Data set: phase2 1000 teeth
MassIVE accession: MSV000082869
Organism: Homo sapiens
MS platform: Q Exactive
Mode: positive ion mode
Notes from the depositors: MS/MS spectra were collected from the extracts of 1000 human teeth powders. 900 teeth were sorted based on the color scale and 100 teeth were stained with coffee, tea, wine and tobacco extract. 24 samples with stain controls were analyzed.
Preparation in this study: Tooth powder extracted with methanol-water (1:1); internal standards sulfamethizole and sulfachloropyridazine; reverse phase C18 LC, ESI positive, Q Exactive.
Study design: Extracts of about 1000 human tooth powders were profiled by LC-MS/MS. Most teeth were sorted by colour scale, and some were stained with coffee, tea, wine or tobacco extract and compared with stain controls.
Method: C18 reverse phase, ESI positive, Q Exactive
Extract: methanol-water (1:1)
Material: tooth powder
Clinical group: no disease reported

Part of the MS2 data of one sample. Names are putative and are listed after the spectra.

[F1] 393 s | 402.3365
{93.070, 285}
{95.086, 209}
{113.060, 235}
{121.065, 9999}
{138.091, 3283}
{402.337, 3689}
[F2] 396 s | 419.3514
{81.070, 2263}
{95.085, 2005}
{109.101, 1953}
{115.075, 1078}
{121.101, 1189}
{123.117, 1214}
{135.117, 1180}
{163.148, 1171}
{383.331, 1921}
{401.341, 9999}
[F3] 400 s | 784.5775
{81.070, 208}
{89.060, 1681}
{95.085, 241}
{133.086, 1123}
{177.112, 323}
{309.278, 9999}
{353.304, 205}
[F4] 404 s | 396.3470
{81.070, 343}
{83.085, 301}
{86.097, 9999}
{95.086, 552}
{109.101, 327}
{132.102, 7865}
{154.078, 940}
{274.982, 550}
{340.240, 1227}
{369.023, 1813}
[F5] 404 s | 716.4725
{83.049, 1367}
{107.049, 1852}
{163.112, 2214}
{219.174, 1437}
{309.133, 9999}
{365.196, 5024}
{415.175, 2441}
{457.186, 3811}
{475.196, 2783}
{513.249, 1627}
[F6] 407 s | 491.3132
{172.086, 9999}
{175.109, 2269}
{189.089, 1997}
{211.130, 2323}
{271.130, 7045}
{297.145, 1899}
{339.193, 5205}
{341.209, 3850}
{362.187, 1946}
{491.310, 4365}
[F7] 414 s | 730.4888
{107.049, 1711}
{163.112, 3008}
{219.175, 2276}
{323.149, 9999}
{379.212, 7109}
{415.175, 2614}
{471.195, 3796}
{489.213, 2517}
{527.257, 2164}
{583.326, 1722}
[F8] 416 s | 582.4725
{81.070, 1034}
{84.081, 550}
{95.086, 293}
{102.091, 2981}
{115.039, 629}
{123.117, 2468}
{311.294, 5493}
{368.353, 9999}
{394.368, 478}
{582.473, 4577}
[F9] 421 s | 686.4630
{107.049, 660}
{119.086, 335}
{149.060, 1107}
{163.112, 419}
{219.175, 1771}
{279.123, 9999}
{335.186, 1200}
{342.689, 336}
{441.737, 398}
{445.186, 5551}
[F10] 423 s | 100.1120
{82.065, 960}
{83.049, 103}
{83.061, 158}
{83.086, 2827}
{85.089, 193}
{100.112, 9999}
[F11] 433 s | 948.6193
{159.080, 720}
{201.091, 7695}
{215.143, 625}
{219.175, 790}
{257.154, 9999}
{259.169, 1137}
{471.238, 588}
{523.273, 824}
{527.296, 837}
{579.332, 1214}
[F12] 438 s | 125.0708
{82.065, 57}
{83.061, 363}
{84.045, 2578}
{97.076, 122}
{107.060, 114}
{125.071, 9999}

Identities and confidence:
F1 (402.3365): C26H44NO2+; most likely C26H43NO2 as [M+H]+. No structure assigned. Class: Phenols.
Peaks:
  121.065 C8H9O+
  138.091 C8H12NO+
  402.337 precursor
F2 (419.3514): Composition C27H47O3+; not identified further. Class: Steroids and steroid derivatives.
Peaks:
  81.070 C6H9+
  95.085 C7H11+
  109.101 C8H13+
  115.075 C6H11O2+
  121.101 C9H13+
  123.117 C9H15+
  135.117 C10H15+
  163.148 C12H19+
  383.331 C27H43O+ (2 H2O lost)
  401.341 C27H45O2+ (H2O lost)
F3 (784.5775): C40H82NO13+; most likely C40H78O13 as [M+NH4]+. No structure assigned.
Candidates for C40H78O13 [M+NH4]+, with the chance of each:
  CCCCCCCCC=CCCCCCCCC(=O)OCCOCCOCCOCCOCCOCCOCCOCCOCCOCCOCCO (in silico) (20%)
  none of these (80%)
Peaks:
  89.060 C4H9O2+
  133.086 C6H13O3+
  309.278 C20H37O2+
F4 (396.3470): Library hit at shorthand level: FA 18:1 amide of leucine | C24H45NO3 | [M+H]+. The chain is known only by its carbons and double bonds.
Peaks:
  81.070 C6H9+
  83.085 C6H11+
  86.097 C5H12N+
  95.086 C7H11+
  109.101 C8H13+
  132.102 C6H14NO2+
F5 (716.4725): C41H66NO9+; most likely C41H62O9 as [M+NH4]+. No structure assigned.
Candidates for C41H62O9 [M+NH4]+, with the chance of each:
  CC(=O)OCC(CO)(COC(=O)CCc1cc(C(C)(C)C)c(O)c(C(C)(C)C)c1)COC(=O)CCc1cc(C(C)(C)C)c(O)c(C(C)(C)C)c1 (in silico) (18%)
  none of these (82%)
Peaks:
  83.049 C5H7O+
  107.049 C7H7O+
  163.112 C11H15O+
  219.174 C15H23O+
  309.133 C16H21O6+
  365.196 C20H29O6+
  415.175 C23H27O7+
  475.196 C25H31O9+
F6 (491.3132): No confident match or formula.
F7 (730.4888): C42H68NO9+; most likely C42H64O9 as [M+NH4]+. No structure assigned.
Candidates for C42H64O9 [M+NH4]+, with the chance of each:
  CCC(=O)OCC(CO)(COC(=O)CCc1cc(C(C)(C)C)c(O)c(C(C)(C)C)c1)COC(=O)CCc1cc(C(C)(C)C)c(O)c(C(C)(C)C)c1 (in silico) (12%)
  CC(C)(C)c1cc(CCC(=O)OCC(CO)(COCC2CO2)COC(=O)CCc2cc(C(C)(C)C)c(O)c(C(C)(C)C)c2)cc(C(C)(C)C)c1O (in silico) (8%)
  none of these (80%)
Peaks:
  107.049 C7H7O+
  163.112 C11H15O+
  219.175 C15H23O+
  323.149 C17H23O6+
  379.212 C21H31O6+
  415.175 C23H27O7+
  489.213 C26H33O9+
F8 (582.4725): Composition C34H64NO6+; not identified further.
Peaks:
  81.070 C6H9+
  84.081 C5H10N+
  102.091 C5H12NO+
  115.039 C5H7O3+
  123.117 C9H15+
  311.294 C20H39O2+
  368.353 C23H46NO2+
  394.368 C25H48NO2+ (C9H16O4 lost)
  582.473 precursor
F9 (686.4630): C40H64NO8+; most likely C40H60O8 as [M+NH4]+. No structure assigned. Class: Benzene and substituted derivatives.
Candidates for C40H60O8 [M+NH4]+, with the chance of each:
  CC(C)(C)c1cc(CCC(=O)OCC2(COC(=O)CCc3cc(C(C)(C)C)c(O)c(C(C)(C)C)c3)COCOC2)cc(C(C)(C)C)c1O (in silico) (19%)
  CC(COC=O)(COC(=O)CCc1cc(C(C)(C)C)c(O)c(C(C)(C)C)c1)COC(=O)CCc1cc(C(C)(C)C)c(O)c(C(C)(C)C)c1 (5%)
  none of these (76%)
Peaks:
  107.049 C7H7O+
  149.060 C9H9O2+
  163.112 C11H15O+
  219.175 C15H23O+
  279.123 C15H19O5+
  335.186 C19H27O5+
  445.186 C24H29O8+
F10 (100.1120): Composition C6H14N+; not identified further.
Peaks:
  83.086 C6H11+ (NH3 lost)
  100.112 precursor
F11 (948.6193): Unknown.
F12 (125.0708): Composition C6H9N2O+; not identified further.
Peaks:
  83.061 C4H7N2+ (C2H2O lost)
  84.045 C4H6NO+ (C2H3N lost)
  97.076 C5H9N2+ (CO lost)
  107.060 C6H7N2+ (H2O lost)
  125.071 precursor
